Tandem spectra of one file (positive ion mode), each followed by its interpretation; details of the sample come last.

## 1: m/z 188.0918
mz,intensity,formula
60.0451,99,C2H6NO+
69.0341,80,C4H5O+
82.0657,87,C5H8N+
83.0497,168,C5H7O+
84.0449,243,C4H6NO+
86.0605,96,C4H8NO+
96.0448,44,C5H6NO+ (C3H8O3 lost)
98.0604,63,C5H8NO+ (C3H6O3 lost)
100.0762,33,
110.0602,115,C6H8NO+ (C2H6O3 lost)
111.0444,519,C6H7O2+ (C2H7NO2 lost)
114.0553,61,C5H8NO2+ (C3H6O2 lost)
126.0551,126,C6H8NO2+ (C2H6O2 lost)
128.0708,999,C6H10NO2+ (C2H4O2 lost)
129.0547,32,
146.0817,48,C6H12NO3+ (C2H2O lost)
152.0707,55,C8H10NO2+ (2 H2O lost)
156.0656,33,
160.0972,46,C7H14NO3+ (CO lost)
167.0548,49,
170.0812,270,C8H12NO3+ (H2O lost)
188.0933,75,C8H14NO4+ (precursor)
Assignment: Composition C8H14NO4+; not identified further. May be an in-source fragment. tR 1.2 min.

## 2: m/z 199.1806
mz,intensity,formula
72.0449,81,C3H6NO+
74.0970,999,C4H12N+
83.0859,62,C6H11+
100.0762,324,C5H10NO+ (C6H13N lost)
111.0442,32,
199.1802,268,C11H23N2O+ (precursor)
Assignment: Ion C11H23N2O+, likely [M+H]+ of C11H22N2O; structure open. tR 1.2 min.
Ranked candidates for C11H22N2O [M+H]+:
3-cyclohexyl-1,1-diethylurea, CCN(CC)C(=O)NC1CCCCC1 20%
something else 80%

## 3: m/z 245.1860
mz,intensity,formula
55.0550,55,C4H7+
74.0607,41,C3H8NO+
74.0969,46,C4H12N+
83.0861,57,C6H11+
100.1125,999,C6H14N+
117.1390,54,C6H17N2+
128.0194,41,
138.0551,35,
144.0657,173,C6H10NO3+
185.0921,42,
198.9261,50,
203.1026,140,
209.1650,140,C12H21N2O+ (2 H2O lost)
216.9368,37,
227.1761,71,C12H23N2O2+ (H2O lost)
245.1864,375,C12H25N2O3+ (precursor)
Assignment: Ion C12H25N2O3+, likely [M+H]+ of C12H24N2O3; structure open. tR 1.2 min.
Ranked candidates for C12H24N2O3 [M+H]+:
6-(6-aminohexylamino)-6-oxohexanoic acid, NCCCCCCNC(=O)CCCCC(=O)O (in silico) 19%
something else 81%

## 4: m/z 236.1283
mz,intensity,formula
68.9799,14,
70.0652,13,C4H8N+
74.0648,15,
96.0447,17,C5H6NO+
101.0593,15,C5H9O2+
106.9818,13,
113.9644,18,
115.9642,20,
122.0611,20,C7H8NO+
125.8779,19,
131.9747,15,
132.9764,16,
150.0547,20,C8H8NO2+ (C5H10O lost)
162.0909,24,C10H12NO+ (C3H6O2 lost)
162.1272,15,C11H16N+ (C2H2O3 lost)
164.1067,26,C10H14NO+ (C3H4O2 lost)
176.0708,16,C10H10NO2+ (C3H8O lost)
190.0863,53,C11H12NO2+ (C2H6O lost)
190.1233,47,C12H16NO+ (CH2O2 lost)
192.1009,21,
194.0809,26,C10H12NO3+ (C3H6 lost)
204.1009,24,
218.0804,48,
218.1175,105,C13H16NO2+ (H2O lost)
218.1539,35,
222.7706,31,
222.7922,18,
236.1281,999,C13H18NO3+ (precursor)
Assignment: Composition C13H18NO3+; not identified further. tR 1.2 min.

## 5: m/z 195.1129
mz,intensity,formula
55.9313,15,
55.9350,16,
67.0549,17,C5H7+
79.0548,38,C6H7+
93.0703,34,C7H9+
107.0859,32,C8H11+ (C2H4N2O2 lost)
111.0548,20,C5H7N2O+ (C5H8O lost)
121.0647,33,C8H9O+ (C2H6N2O lost)
134.0962,42,C9H12N+ (CH3NO2 lost)
134.9532,17,
135.0442,22,C8H7O2+ (C2H8N2 lost)
136.0755,24,C8H10NO+ (C2H5NO lost)
138.0660,26,
153.0654,48,C7H9N2O2+ (C3H6 lost)
154.0737,31,C7H10N2O2+•
167.0816,42,C8H11N2O2+ (C2H4 lost)
177.0776,22,
177.1026,187,C10H13N2O+ (H2O lost)
195.1127,999,C10H15N2O2+ (precursor)
Assignment: Composition C10H15N2O2+; not identified further. tR 1.2 min.
Ranked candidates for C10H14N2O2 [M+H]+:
Laccarin, CC(O)=C1C(O)=NC2C1=NCCC2C 9%
C=CCC1(CC=C)C(=O)NCNC1=O (in silico) 8%
4-[(E)-but-2-enyl]-4-prop-2-enylpyrazolidine-3,5-dione, C=CCC1(CC=CC)C(=O)NNC1=O 7%
1-methyl-4,4-bis(prop-2-enyl)pyrazolidine-3,5-dione, C=CCC1(CC=C)C(=O)NN(C)C1=O 4%
something else 72%

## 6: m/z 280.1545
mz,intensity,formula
74.0970,31,C4H12N+
110.0965,15,C7H12N+
138.1281,73,C9H16N+
162.0918,23,C10H12NO+
174.0912,16,C11H12NO+
178.0857,18,C10H12NO2+
188.0702,26,
192.1022,21,C11H14NO2+ (C4H8O2 lost)
202.1230,20,C13H16NO+ (C2H6O3 lost)
206.0813,14,C11H12NO3+ (C4H10O lost)
216.1021,24,C13H14NO2+ (C2H8O2 lost)
216.1381,22,C14H18NO+ (CH2O2 + H2O lost)
220.0956,20,
220.1338,34,C13H18NO2+ (C2H4O2 lost)
221.2143,27,
221.2334,22,
222.8030,15,
234.1124,18,C13H16NO3+ (C2H6O lost)
234.1505,28,
235.1084,23,
262.0779,19,
262.1074,72,
262.1441,49,C15H20NO3+ (H2O lost)
262.1771,19,
263.1052,24,
274.9000,29,
280.1548,999,C15H22NO4+ (precursor)
Assignment: Composition C15H22NO4+; not identified further. tR 1.2 min.

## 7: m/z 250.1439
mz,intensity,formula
60.0450,19,C2H6NO+
75.0448,18,C3H7O2+
84.0448,55,C4H6NO+
86.0606,17,C4H8NO+
98.0601,22,C5H8NO+
113.0600,17,C6H9O2+
126.0554,102,C6H8NO2+
132.0650,26,C5H10NO3+
138.0550,25,C7H8NO2+
140.0703,26,C7H10NO2+
141.0549,23,C7H9O3+
150.0913,26,C9H12NO+
158.0816,16,C7H12NO3+ (C7H8 lost)
162.0910,20,C10H12NO+ (C4H8O2 lost)
168.0663,17,C8H10NO3+ (C6H10 lost)
176.1069,48,C11H14NO+ (C3H6O2 lost)
188.1056,17,
190.0858,25,C11H12NO2+ (C3H8O lost)
190.1222,35,C12H16NO+ (C2H4O2 lost)
204.1018,30,C12H14NO2+ (C2H6O lost)
204.1380,19,C13H18NO+ (CH2O2 lost)
206.0807,15,C11H12NO3+ (C3H8 lost)
206.1181,31,C12H16NO2+ (C2H4O lost)
218.1401,15,
221.8373,35,
232.0966,47,
232.1348,59,
250.1437,999,C14H20NO3+ (precursor)
Assignment: Composition C14H20NO3+; not identified further. tR 1.2 min.

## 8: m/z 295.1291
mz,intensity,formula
69.0340,39,C4H5O+
74.0972,42,C4H12N+
96.0449,45,C5H6NO+
105.0701,38,C8H9+
124.0759,41,C7H10NO+
138.0546,37,C7H8NO2+
151.0867,35,C8H11N2O+
161.0598,45,C10H9O2+
178.0869,40,C10H12NO2+
204.1031,36,C12H14NO2+ (C2H5NO3 lost)
205.0990,36,
219.9941,51,
220.0163,91,
231.1129,153,C13H15N2O2+ (CH2O2 + H2O lost)
232.0601,34,C12H10NO4+ (C2H9NO lost)
232.0965,34,C13H14NO3+ (CH5NO2 lost)
233.1294,75,C13H17N2O2+ (CH2O3 lost)
249.0875,61,C12H13N2O4+ (C2H6O lost)
249.1236,119,C13H17N2O3+ (CH2O2 lost)
250.1072,63,C13H16NO4+ (CH3NO lost)
251.1027,43,C12H15N2O4+ (C2H4O lost)
259.1078,69,C14H15N2O3+ (2 H2O lost)
263.1020,38,
277.0826,83,
277.1189,384,C14H17N2O4+ (H2O lost)
277.1518,51,
278.1020,73,C14H16NO5+ (NH3 lost)
295.1297,999,C14H19N2O5+ (precursor)
Assignment: Composition C14H19N2O5+; not identified further. tR 1.3 min.

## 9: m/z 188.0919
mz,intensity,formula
60.0453,48,C2H6NO+
69.0342,67,C4H5O+
71.0497,37,
75.0445,39,
82.0658,31,
83.0499,52,C5H7O+
84.0449,999,C4H6NO+
86.0605,127,C4H8NO+
96.0449,119,C5H6NO+ (C3H8O3 lost)
97.0287,37,
110.0603,52,C6H8NO+ (C2H6O3 lost)
111.0444,163,C6H7O2+ (C2H7NO2 lost)
114.0553,189,C5H8NO2+ (C3H6O2 lost)
124.0763,56,C7H10NO+ (CH2O2 + H2O lost)
126.0551,751,C6H8NO2+ (C2H6O2 lost)
128.0707,471,C6H10NO2+ (C2H4O2 lost)
129.0551,33,
146.0812,296,C6H12NO3+ (C2H2O lost)
149.0445,31,
156.0659,92,C7H10NO3+ (CH4O lost)
160.0968,94,C7H14NO3+ (CO lost)
167.0555,87,
170.0819,35,
188.0927,184,C8H14NO4+ (precursor)
Assignment: Composition C8H14NO4+; not identified further. tR 1.3 min.

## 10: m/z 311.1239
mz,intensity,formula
74.0971,286,C4H12N+
110.0602,167,C6H8NO+
113.0729,71,
124.1125,76,C8H14N+
140.0706,77,C7H10NO2+
159.0805,89,C11H11O+
162.0914,83,C10H12NO+
176.1076,74,C11H14NO+
178.0864,74,C10H12NO2+
191.0699,90,C11H11O3+
204.1018,109,C12H14NO2+
206.0802,73,
219.0642,74,
220.0959,85,
232.0970,92,C13H14NO3+ (CH5NO3 lost)
247.1065,173,
248.0914,110,C13H14NO4+ (CH5NO2 lost)
251.1033,116,C12H15N2O4+ (C2H4O2 lost)
265.1176,172,
266.1034,84,C13H16NO5+ (CH3NO lost)
275.1018,174,
276.0859,107,
279.1335,79,
293.0767,117,
293.1132,694,C14H17N2O5+ (H2O lost)
293.1490,174,
294.0955,113,
311.1227,999,C14H19N2O6+ (precursor)
Assignment: Composition C14H19N2O6+; not identified further. tR 1.3 min.

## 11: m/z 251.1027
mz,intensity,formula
55.0189,18,C3H3O+
57.0705,19,C4H9+
105.0707,21,C8H9+
121.0647,19,C8H9O+
122.0609,18,C7H8NO+
135.0804,22,C9H11O+
138.0550,35,C7H8NO2+
151.0865,30,C8H11N2O+
159.0806,25,C11H11O+ (CH4N2O3 lost)
161.0596,18,C10H9O2+ (C2H6N2O2 lost)
161.1078,88,C10H13N2+ (C2H2O4 lost)
162.0920,22,C10H12NO+ (C2H3NO3 lost)
166.0869,19,C9H12NO2+ (C3H3NO2 lost)
189.1026,133,C11H13N2O+ (CH2O3 lost)
189.1385,21,
190.0861,33,C11H12NO2+ (CH3NO2 lost)
191.0824,18,C10H11N2O2+ (C2H4O2 lost)
205.0982,51,C11H13N2O2+ (CH2O2 lost)
205.1348,18,
206.0813,19,C11H12NO3+ (CH3NO lost)
207.1132,94,C11H15N2O2+ (CO2 lost)
215.0820,38,C12H11N2O2+ (2 H2O lost)
215.1173,19,
219.1125,77,
223.1077,22,C11H15N2O3+ (CO lost)
233.0921,302,C12H13N2O3+ (H2O lost)
233.1283,163,
251.1031,999,C12H15N2O4+ (precursor)
Assignment: Composition C12H15N2O4+; not identified further. tR 1.3 min.

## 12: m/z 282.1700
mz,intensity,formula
74.0971,239,C4H12N+
83.0496,23,C5H7O+
84.0813,18,C5H10N+
85.8701,15,
110.0604,17,C6H8NO+
114.0553,18,C5H8NO2+
118.0870,15,C5H12NO2+
124.0752,22,C7H10NO+
166.0856,20,
168.1021,15,C9H14NO2+
178.0851,30,
190.0860,25,
194.1185,26,C11H16NO2+ (C4H8O2 lost)
208.0969,16,C11H14NO3+ (C4H10O lost)
208.1322,31,
218.0817,36,
218.1181,23,C13H16NO2+ (C2H8O2 lost)
220.0965,20,C12H14NO3+ (C3H10O lost)
222.1484,41,C13H20NO2+ (C2H4O2 lost)
246.0743,36,
246.1110,16,
264.0844,36,
264.1272,36,
264.1603,38,C15H22NO3+ (H2O lost)
282.1694,999,C15H24NO4+ (precursor)
Assignment: Composition C15H24NO4+; not identified further. tR 1.3 min.

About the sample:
Source given for the study: environmental samples
MS platform: Q Exactive
Sample metadata: setting: CTD cast seawater; method: LC-MS/MS positive mode, Q Exactive; material: seawater dissolved organic matter (PPL extract)
Project: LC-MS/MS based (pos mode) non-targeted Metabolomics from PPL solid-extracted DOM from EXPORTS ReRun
Tags: dom, EXPORTS, Marine Metabolomics
Accession: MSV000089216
